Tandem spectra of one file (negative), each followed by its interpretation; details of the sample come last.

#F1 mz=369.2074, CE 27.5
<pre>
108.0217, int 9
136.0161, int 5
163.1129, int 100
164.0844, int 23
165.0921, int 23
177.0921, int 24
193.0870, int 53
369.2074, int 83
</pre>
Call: C23H29O4-; most likely C23H30O4 as [M-H]-. No structure assigned. Class: Benzene and substituted derivatives.
Peak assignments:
163.1129: C11H15O-
164.0844: C10H12O2-•
165.0921: C10H13O2-
177.0921: C11H13O2-
193.0870: C11H13O3-
369.2074: C23H29O4- precursor

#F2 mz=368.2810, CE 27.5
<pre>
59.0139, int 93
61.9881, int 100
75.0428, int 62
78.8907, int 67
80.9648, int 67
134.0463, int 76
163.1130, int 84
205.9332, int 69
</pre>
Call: The ion is C21H38NO4-.
Peak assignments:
59.0139: C2H3O2-
134.0463: C4H8NO4-
163.1130: C11H15O-

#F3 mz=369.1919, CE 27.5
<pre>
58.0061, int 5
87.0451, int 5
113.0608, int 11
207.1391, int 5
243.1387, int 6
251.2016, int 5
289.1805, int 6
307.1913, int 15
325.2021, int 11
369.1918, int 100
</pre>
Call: C19H29O7-; most likely C19H30O7 as [M-H]-. No structure assigned.
Peak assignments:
87.0451: C4H7O2-
113.0608: C6H9O2-
207.1391: C13H19O2-
243.1387: C16H19O2-
251.2016: C16H27O2-
289.1805: C18H25O3- (loss of CH4O4)
307.1913: C18H27O4- (loss of CH2O3)
325.2021: C18H29O5- (loss of CO2)
369.1918: C19H29O7- precursor

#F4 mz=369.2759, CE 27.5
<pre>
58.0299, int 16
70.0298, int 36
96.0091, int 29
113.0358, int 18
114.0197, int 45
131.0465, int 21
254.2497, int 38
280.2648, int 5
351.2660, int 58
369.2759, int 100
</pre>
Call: The ion is C20H37N2O4-. Class: Carboxylic acids and derivatives.
Peak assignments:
58.0299: C2H4NO-
70.0298: C3H4NO-
96.0091: C4H2NO2-
113.0358: C4H5N2O2-
114.0197: C4H4NO3-
131.0465: C4H7N2O3-
280.2648: C18H34NO- (loss of C2H3NO3)
351.2660: C20H35N2O3- (loss of H2O)
369.2759: C20H37N2O4- precursor

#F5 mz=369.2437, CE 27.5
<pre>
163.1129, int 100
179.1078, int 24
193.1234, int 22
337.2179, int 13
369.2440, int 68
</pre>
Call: C24H33O3-; most likely C24H34O3 as [M-H]-. No structure assigned. Class: Benzene and substituted derivatives.
Peak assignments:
163.1129: C11H15O-
179.1078: C11H15O2-
193.1234: C12H17O2-
337.2179: C23H29O2- (loss of CH4O)
369.2440: C24H33O3- precursor

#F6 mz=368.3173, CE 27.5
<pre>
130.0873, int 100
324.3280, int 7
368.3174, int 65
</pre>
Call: C22H42NO3-; most likely C22H43NO3 as [M-H]-. No structure assigned. Class: Carboxylic acids and derivatives.
Peak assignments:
130.0873: C6H12NO2-
324.3280: C21H42NO- (loss of CO2)
368.3174: C22H42NO3- precursor
Possible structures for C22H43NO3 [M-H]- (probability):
0.30 Leu-C16:0, CCCCCCCCCCCCCCCC(=O)NC(CC(C)C)C(=O)O
0.13 N-Palmitoyl isoleucine, CCCCCCCCCCCCCCCC(=O)NC(C(=O)O)C(C)CC
0.04 6-(hexadecanoylamino)hexanoic acid, CCCCCCCCCCCCCCCC(=O)NCCCCCC(=O)O
0.53 none of these

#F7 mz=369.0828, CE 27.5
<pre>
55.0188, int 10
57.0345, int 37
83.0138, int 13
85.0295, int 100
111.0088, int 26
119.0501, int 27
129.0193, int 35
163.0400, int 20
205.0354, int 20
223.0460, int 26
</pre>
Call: C16H17O10-; most likely C16H18O10 as [M-H]-. No structure assigned.
Peak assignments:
55.0188: C3H3O-
57.0345: C3H5O-
83.0138: C4H3O2-
85.0295: C4H5O2-
111.0088: C5H3O3-
119.0501: C8H7O-
129.0193: C5H5O4-
163.0400: C9H7O3-
205.0354: C7H9O7-
223.0460: C7H11O8-
Possible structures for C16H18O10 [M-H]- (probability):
0.09 COC(C(O)C(=O)O)C(O)C(OC(=O)C=Cc1ccc(O)cc1)C(=O)O (in silico)
0.04 COC(C(OC(=O)C=Cc1ccc(O)cc1)C(=O)O)C(O)C(O)C(=O)O (in silico)
0.87 none of these

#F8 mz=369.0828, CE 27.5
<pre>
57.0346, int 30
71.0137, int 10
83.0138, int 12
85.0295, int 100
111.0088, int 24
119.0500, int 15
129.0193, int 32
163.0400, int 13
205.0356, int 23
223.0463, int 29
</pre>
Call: C16H17O10-; most likely C16H18O10 as [M-H]-. No structure assigned.
Peak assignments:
57.0346: C3H5O-
71.0137: C3H3O2-
83.0138: C4H3O2-
85.0295: C4H5O2-
111.0088: C5H3O3-
119.0500: C8H7O-
129.0193: C5H5O4-
163.0400: C9H7O3-
205.0356: C7H9O7-
223.0463: C7H11O8-
Possible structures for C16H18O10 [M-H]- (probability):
0.09 COC(C(O)C(=O)O)C(O)C(OC(=O)C=Cc1ccc(O)cc1)C(=O)O (in silico)
0.04 COC(C(OC(=O)C=Cc1ccc(O)cc1)C(=O)O)C(O)C(O)C(=O)O (in silico)
0.87 none of these

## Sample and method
Study organism: Glycine max
Acquired on: Q Exactive
Study: Reference metabolome of Glycine max, several tissues, redundant spectra removed
